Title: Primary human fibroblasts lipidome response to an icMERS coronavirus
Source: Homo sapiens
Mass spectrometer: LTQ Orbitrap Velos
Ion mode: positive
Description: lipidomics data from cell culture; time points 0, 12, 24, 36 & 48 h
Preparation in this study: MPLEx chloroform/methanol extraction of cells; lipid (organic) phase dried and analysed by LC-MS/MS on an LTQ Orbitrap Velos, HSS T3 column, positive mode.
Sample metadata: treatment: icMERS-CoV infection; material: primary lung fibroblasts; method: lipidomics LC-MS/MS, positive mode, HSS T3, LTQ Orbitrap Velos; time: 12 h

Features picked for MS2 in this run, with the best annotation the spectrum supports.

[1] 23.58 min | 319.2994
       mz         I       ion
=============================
  95.0853       136  C7H11+
 109.1011       110  C8H13+
 121.1011        45  C9H13+
 123.1168        91  C9H15+
 135.1169        37 C10H15+
 136.0757        30
 137.1326        55 C10H17+
 151.1484        32 C11H19+
 301.2889       149 C22H37+ loss of H2O
 319.2995      1000 C22H39O+ (precursor)
Call: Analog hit: FA 18:2 | [M+H-H2O]+ | delta +56.0626 | +C4H8. Ion formula C22H39O+. Most simply C4H8 more (longer chain), position undetermined. The scaffold is a hypothesis.

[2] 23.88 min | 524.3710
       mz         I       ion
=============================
 104.1068       444 C5H14NO+
 184.0733      1000 C5H15NO4P+
 341.3051        36
 506.3602       125 C26H53NO6P+ loss of H2O
 524.3712       273 C26H55NO7P+ (precursor)
Call: Level 3: LPC 18:0 | C26H54NO7P | [M+H]+.

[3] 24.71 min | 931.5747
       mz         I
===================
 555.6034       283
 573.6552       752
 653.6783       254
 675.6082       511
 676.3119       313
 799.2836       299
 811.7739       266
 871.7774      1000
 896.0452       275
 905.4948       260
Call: Unknown.

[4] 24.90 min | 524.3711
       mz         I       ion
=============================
 104.1068       412 C5H14NO+
 184.0735      1000 C5H15NO4P+
 341.3049        36
 506.3602       111 C26H53NO6P+ loss of H2O
 524.3710       246 C26H55NO7P+ (precursor)
Call: lysophosphatidylcholine; LPC 18:0; C26H54NO7P; [M+H]+.

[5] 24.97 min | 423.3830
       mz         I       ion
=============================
  95.0853       191  C7H11+
  97.1009       172  C7H13+
 109.1011       420  C8H13+
 111.1166       144  C8H15+
 123.1168       317  C9H15+
 137.1325       164 C10H17+
 149.1326       160 C11H17+
 151.1481       348 C11H19+
 387.3604       152 C27H47O+ loss of 2 H2O
 405.3724      1000 C27H49O2+ loss of H2O
Call: Ion formula C27H51O3+; adduct and structure open. (p = 0.93)

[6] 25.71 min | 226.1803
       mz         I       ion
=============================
  95.0854        99  C7H11+
 107.0855        85  C8H11+
 149.1327        56 C11H17+ loss of C2H7NO2
 163.1484       181 C12H19+ loss of CH5NO2
 173.1327       373 C13H17+ loss of 2 H2O + NH3
 180.1750        96 C12H22N+ loss of CH2O2
 191.1434       159 C13H19O+ loss of H2O + NH3
 208.1700       219 C13H22NO+ loss of H2O
 209.1539       318 C13H21O2+ loss of NH3
 226.1806      1000 C13H24NO2+ (precursor)
Call: Ion formula C13H24NO2+; adduct and structure open. (p = 1.00)

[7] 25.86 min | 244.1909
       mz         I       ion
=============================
  97.1009       233  C7H13+
 121.1011       178  C9H13+
 133.1013       221 C10H13+
 163.1482      1000 C12H19+ loss of CH7NO3
 173.1326       161 C13H17+ loss of H9NO3
 181.1588       892 C12H21O+ loss of CH5NO2
 191.1432       148 C13H19O+ loss of 2 H2O + NH3
 198.1854       145 C12H24NO+ loss of CH2O2
 209.1538       539 C13H21O2+ loss of H2O + NH3
 227.1644       360 C13H23O3+ loss of NH3
Call: Ion formula C13H26NO3+; adduct and structure open. (p = 1.00)

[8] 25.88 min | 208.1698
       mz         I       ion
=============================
  95.0852        38  C7H11+
 107.0854        75  C8H11+
 131.0855        30 C10H11+ loss of C3H11NO
 147.1166        28 C11H15+ loss of C2H7NO
 149.1325        79 C11H17+ loss of C2H5NO
 163.1483        68 C12H19+ loss of CH3NO
 173.1325       365 C13H17+ loss of H2O + NH3
 180.1745        31 C12H22N+ loss of CO
 191.1431       466 C13H19O+ loss of NH3
 208.1696      1000 C13H22NO+ (precursor)
Call: Ion formula C13H22NO+; adduct and structure open. (p = 0.99)
